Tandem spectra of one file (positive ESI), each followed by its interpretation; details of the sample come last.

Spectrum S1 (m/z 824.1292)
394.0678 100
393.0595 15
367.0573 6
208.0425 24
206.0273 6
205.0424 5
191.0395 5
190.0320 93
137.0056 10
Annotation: No confident match or formula. tR 329 s.

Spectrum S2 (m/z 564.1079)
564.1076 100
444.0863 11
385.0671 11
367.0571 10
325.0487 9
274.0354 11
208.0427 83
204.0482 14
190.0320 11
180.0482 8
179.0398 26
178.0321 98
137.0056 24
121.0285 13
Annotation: Unknown. tR 331 s.

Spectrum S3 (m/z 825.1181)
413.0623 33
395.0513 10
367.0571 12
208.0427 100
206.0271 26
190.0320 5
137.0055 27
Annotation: Unknown. tR 335 s.

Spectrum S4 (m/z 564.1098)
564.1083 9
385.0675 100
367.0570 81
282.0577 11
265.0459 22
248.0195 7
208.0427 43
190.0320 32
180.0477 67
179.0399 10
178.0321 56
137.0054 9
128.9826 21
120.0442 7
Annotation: Not annotated. tR 324 s.

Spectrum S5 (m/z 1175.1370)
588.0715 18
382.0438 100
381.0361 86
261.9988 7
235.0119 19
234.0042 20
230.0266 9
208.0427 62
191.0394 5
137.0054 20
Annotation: No confident match or formula. tR 327 s.

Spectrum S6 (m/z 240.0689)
240.0691 16 C11H14NO3S+ (precursor)
222.0585 15 C11H12NO2S+ (loss of H2O)
208.0426 24 C10H10NO2S+ (loss of CH4O)
190.0321 100 C10H8NOS+ (loss of CH6O2)
178.0321 7 C9H8NOS+ (loss of C2H6O2)
120.0444 11 C7H6NO+
103.0213 9 C4H7OS+
Annotation: Likely formula C11H13NO3S ([M+H]+, ion C11H14NO3S+). tR 348 s.
Chance of each structure for C11H13NO3S [M+H]+: 0.09 COC(O)C1CSC(c2ccccc2O)=N1 (in silico) | 0.04 COCC1(O)CSC(c2ccccc2O)=N1 (in silico) | 0.03 COC1(CO)CSC(c2ccccc2O)=N1 (in silico) | 0.03 COC1SC(c2ccccc2O)=NC1CO (in silico) | 0.81 none of these

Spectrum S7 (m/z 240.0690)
240.0689 16 C11H14NO3S+ (precursor)
222.0586 18 C11H12NO2S+ (loss of H2O)
208.0427 24 C10H10NO2S+ (loss of CH4O)
190.0321 100 C10H8NOS+ (loss of CH6O2)
178.0322 7 C9H8NOS+ (loss of C2H6O2)
120.0443 9 C7H6NO+
103.0212 8 C4H7OS+
Annotation: Likely formula C11H13NO3S ([M+H]+, ion C11H14NO3S+). tR 343 s.
Chance of each structure for C11H13NO3S [M+H]+: 0.09 COC(O)C1CSC(c2ccccc2O)=N1 (in silico) | 0.04 COCC1(O)CSC(c2ccccc2O)=N1 (in silico) | 0.03 COC1(CO)CSC(c2ccccc2O)=N1 (in silico) | 0.03 COC1SC(c2ccccc2O)=NC1CO (in silico) | 0.81 none of these

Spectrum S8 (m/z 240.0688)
240.0689 14 C11H14NO3S+ (precursor)
222.0584 15 C11H12NO2S+ (loss of H2O)
208.0427 21 C10H10NO2S+ (loss of CH4O)
190.0321 100 C10H8NOS+ (loss of CH6O2)
178.0322 6 C9H8NOS+ (loss of C2H6O2)
120.0444 9 C7H6NO+
103.0213 9 C4H7OS+
Annotation: Likely formula C11H13NO3S ([M+H]+, ion C11H14NO3S+). tR 331 s.
Chance of each structure for C11H13NO3S [M+H]+: 0.09 COC(O)C1CSC(c2ccccc2O)=N1 (in silico) | 0.04 COCC1(O)CSC(c2ccccc2O)=N1 (in silico) | 0.03 COC1(CO)CSC(c2ccccc2O)=N1 (in silico) | 0.03 COC1SC(c2ccccc2O)=NC1CO (in silico) | 0.81 none of these

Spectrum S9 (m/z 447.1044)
429.0941 5 C21H21N2O4S2+ (loss of H2O)
415.0778 22 C20H19N2O4S2+ (loss of CH4O)
278.0309 5 C13H12NO2S2+
222.0581 9 C11H12NO2S+
208.0427 100 C10H10NO2S+
190.0325 4 C10H8NOS+
178.0321 24 C9H8NOS+
137.0056 19 C7H5OS+
120.0444 8 C7H6NO+
Annotation: Likely formula C21H22N2O5S2 ([M+H]+, ion C21H23N2O5S2+). tR 355 s.

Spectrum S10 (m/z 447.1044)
429.0938 7 C21H21N2O4S2+ (loss of H2O)
415.0781 27 C20H19N2O4S2+ (loss of CH4O)
278.0301 5 C13H12NO2S2+
222.0588 9 C11H12NO2S+
220.0425 5 C11H10NO2S+
208.0428 100 C10H10NO2S+
190.0323 5 C10H8NOS+
178.0322 25 C9H8NOS+
137.0055 18 C7H5OS+
120.0444 8 C7H6NO+
Annotation: Likely formula C21H22N2O5S2 ([M+H]+, ion C21H23N2O5S2+). tR 350 s.

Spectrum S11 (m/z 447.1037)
429.0921 6 C21H21N2O4S2+ (loss of H2O)
415.0783 19 C20H19N2O4S2+ (loss of CH4O)
295.0562 5 C13H15N2O2S2+
278.0298 5 C13H12NO2S2+
222.0589 7 C11H12NO2S+
208.0426 100 C10H10NO2S+
190.0319 8 C10H8NOS+
178.0322 23 C9H8NOS+
137.0056 16 C7H5OS+
120.0443 8 C7H6NO+
Annotation: Likely formula C21H22N2O5S2 ([M+H]+, ion C21H23N2O5S2+). tR 342 s.

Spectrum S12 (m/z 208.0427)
208.0428 100 C10H10NO2S+ (precursor)
190.0320 28 C10H8NOS+ (loss of H2O)
178.0321 47 C9H8NOS+ (loss of CH2O)
149.0709 7
137.0055 24 C7H5OS+ (loss of C3H5NO)
120.0444 50 C7H6NO+ (loss of C3H4OS)
Annotation: Ion formula C10H10NO2S+; adduct and structure open. tR 350 s.

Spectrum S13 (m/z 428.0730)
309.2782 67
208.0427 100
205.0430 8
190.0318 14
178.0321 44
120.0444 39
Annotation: No annotation. tR 327 s.

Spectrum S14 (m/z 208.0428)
208.0427 100 C10H10NO2S+ (precursor)
191.1430 5
190.0320 32 C10H8NOS+ (loss of H2O)
178.0320 46 C9H8NOS+ (loss of CH2O)
173.1329 10
149.0710 8
137.0055 29 C7H5OS+ (loss of C3H5NO)
131.0856 3
120.0443 55 C7H6NO+ (loss of C3H4OS)
107.0850 3
95.0855 2
Annotation: Ion formula C10H10NO2S+; adduct and structure open. This ion alone may not settle the call. tR 345 s.

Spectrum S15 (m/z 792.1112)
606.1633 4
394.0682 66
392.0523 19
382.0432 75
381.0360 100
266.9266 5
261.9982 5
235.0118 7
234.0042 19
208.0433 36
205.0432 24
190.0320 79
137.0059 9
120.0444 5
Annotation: Unknown. tR 332 s.

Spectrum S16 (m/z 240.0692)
240.0688 14 C11H14NO3S+ (precursor)
222.0585 16 C11H12NO2S+ (loss of H2O)
208.0427 23 C10H10NO2S+ (loss of CH4O)
190.0321 100 C10H8NOS+ (loss of CH6O2)
178.0321 7 C9H8NOS+ (loss of C2H6O2)
120.0443 10 C7H6NO+
103.0212 8 C4H7OS+
Annotation: Likely formula C11H13NO3S ([M+H]+, ion C11H14NO3S+). tR 337 s.
Chance of each structure for C11H13NO3S [M+H]+: 0.09 COC(O)C1CSC(c2ccccc2O)=N1 (in silico) | 0.04 COCC1(O)CSC(c2ccccc2O)=N1 (in silico) | 0.03 COC1(CO)CSC(c2ccccc2O)=N1 (in silico) | 0.03 COC1SC(c2ccccc2O)=NC1CO (in silico) | 0.81 none of these

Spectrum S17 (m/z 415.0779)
383.0518 100 C19H15N2O3S2+ (loss of CH4O)
264.0145 14 C12H10NO2S2+
236.0197 85 C11H10NOS2+
232.0426 7 C12H10NO2S+
230.0270 43 C12H8NO2S+
206.0270 30 C10H8NO2S+
190.0320 82 C10H8NOS+
178.0321 9 C9H8NOS+
137.0055 7 C7H5OS+
120.0443 25 C7H6NO+
116.9827 20 C4H5S2+
Annotation: Ion formula C20H19N2O4S2+; adduct and structure open. tR 317 s.

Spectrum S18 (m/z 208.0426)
208.0426 100 C10H10NO2S+ (precursor)
190.0320 39 C10H8NOS+ (loss of H2O)
178.0322 59 C9H8NOS+ (loss of CH2O)
149.0711 9
137.0055 35 C7H5OS+ (loss of C3H5NO)
120.0443 58 C7H6NO+ (loss of C3H4OS)
89.0056 3 C3H5OS+
Annotation: Ion formula C10H10NO2S+; adduct and structure open. tR 356 s.

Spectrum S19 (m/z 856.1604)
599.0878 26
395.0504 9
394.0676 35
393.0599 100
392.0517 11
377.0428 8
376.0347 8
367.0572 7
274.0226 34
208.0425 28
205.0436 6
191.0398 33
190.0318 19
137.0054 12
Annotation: Unassigned. tR 321 s.

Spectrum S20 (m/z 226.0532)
226.0535 46 C10H12NO3S+ (precursor)
208.0426 100 C10H10NO2S+ (loss of H2O)
190.0322 6 C10H8NOS+ (loss of 2 H2O)
178.0320 47 C9H8NOS+ (loss of CH4O2)
161.9696 7
120.0443 60 C7H6NO+
Annotation: Ion formula C10H12NO3S+; adduct and structure open. tR 348 s.

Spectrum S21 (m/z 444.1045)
426.2097 4
412.0778 12 C20H18N3O3S2+ (loss of CH4O)
208.0427 96 C10H10NO2S+
206.0269 8 C10H8NO2S+
205.0430 100 C10H9N2OS+
190.0320 15 C10H8NOS+
178.0320 16 C9H8NOS+
161.0707 5 C9H9N2O+
137.0055 24 C7H5OS+
120.0445 5 C7H6NO+
Annotation: Likely formula C21H21N3O4S2 ([M+H]+, ion C21H22N3O4S2+). tR 330 s.

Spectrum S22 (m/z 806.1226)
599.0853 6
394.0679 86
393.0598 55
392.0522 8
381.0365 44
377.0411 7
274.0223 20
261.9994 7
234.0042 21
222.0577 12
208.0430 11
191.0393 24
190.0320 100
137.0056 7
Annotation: No annotation. tR 337 s.

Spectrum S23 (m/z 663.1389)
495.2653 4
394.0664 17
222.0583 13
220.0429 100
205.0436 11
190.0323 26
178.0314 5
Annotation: Unassigned. tR 347 s.

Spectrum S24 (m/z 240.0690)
240.0689 16 C11H14NO3S+ (precursor)
222.0585 15 C11H12NO2S+ (loss of H2O)
208.0427 24 C10H10NO2S+ (loss of CH4O)
190.0321 100 C10H8NOS+ (loss of CH6O2)
178.0323 7 C9H8NOS+ (loss of C2H6O2)
120.0444 11 C7H6NO+
103.0213 8 C4H7OS+
Annotation: Ion formula C11H14NO3S+; adduct and structure open. tR 354 s.

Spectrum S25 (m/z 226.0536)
226.0534 54 C10H12NO3S+ (precursor)
208.0427 100 C10H10NO2S+ (loss of H2O)
190.0321 6 C10H8NOS+ (loss of 2 H2O)
178.0321 45 C9H8NOS+ (loss of CH4O2)
161.9698 6
120.0444 55 C7H6NO+
Annotation: Likely formula C10H11NO3S ([M+H]+, ion C10H12NO3S+). tR 353 s.
Chance of each structure for C10H11NO3S [M+H]+: 0.05 OCC1N=C(c2ccccc2O)SC1O (in silico) | 0.04 Oc1ccccc1C1=NC(C(O)O)CS1 (in silico) | 0.03 OCC1(O)CSC(c2ccccc2O)=N1 (in silico) | 0.88 none of these

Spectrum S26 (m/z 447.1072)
447.1088 5 C21H23N2O5S2+ (precursor)
429.0934 5 C21H21N2O4S2+ (loss of H2O)
415.0775 27 C20H19N2O4S2+ (loss of CH4O)
309.0721 10 C14H17N2O2S2+
295.0565 11 C13H15N2O2S2+
222.0583 10 C11H12NO2S+
209.0460 9
208.0426 100 C10H10NO2S+
190.0319 17 C10H8NOS+
178.0320 35 C9H8NOS+
158.0092 5
137.0054 23 C7H5OS+
121.0285 9 C7H5O2+
120.0442 8 C7H6NO+
Annotation: Likely formula C21H22N2O5S2 ([M+H]+, ion C21H23N2O5S2+). tR 322 s.

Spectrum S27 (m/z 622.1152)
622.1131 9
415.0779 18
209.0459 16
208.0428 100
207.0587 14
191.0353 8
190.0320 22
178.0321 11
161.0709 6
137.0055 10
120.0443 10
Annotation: Unassigned. tR 337 s.

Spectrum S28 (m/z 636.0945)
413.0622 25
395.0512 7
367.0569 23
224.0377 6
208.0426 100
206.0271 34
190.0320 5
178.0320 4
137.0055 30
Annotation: Unassigned. tR 319 s.

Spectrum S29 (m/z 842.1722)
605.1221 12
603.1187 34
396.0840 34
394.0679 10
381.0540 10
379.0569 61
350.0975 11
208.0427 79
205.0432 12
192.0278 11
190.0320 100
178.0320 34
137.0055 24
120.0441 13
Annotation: Unknown. tR 341 s.

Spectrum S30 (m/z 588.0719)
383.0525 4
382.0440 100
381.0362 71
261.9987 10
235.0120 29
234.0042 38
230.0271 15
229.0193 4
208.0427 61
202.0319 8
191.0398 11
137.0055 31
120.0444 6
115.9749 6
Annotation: Unassigned. tR 318 s.

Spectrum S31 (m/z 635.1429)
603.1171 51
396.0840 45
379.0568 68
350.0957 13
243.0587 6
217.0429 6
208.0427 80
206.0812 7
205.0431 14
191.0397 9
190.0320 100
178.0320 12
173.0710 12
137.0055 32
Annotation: No annotation. tR 345 s.

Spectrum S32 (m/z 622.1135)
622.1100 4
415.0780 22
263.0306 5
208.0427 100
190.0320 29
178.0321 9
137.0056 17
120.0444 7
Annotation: Not annotated. tR 335 s.

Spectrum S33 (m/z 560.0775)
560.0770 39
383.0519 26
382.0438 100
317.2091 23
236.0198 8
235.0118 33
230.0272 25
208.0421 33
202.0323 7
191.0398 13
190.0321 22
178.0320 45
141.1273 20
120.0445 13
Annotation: Unassigned. tR 334 s.

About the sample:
Source: Pseudomonas
Instrument: Q Exactive
Study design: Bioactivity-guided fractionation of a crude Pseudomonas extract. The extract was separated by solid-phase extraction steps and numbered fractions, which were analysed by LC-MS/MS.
Fraction: 3
Project: Fractions Pseudomonas
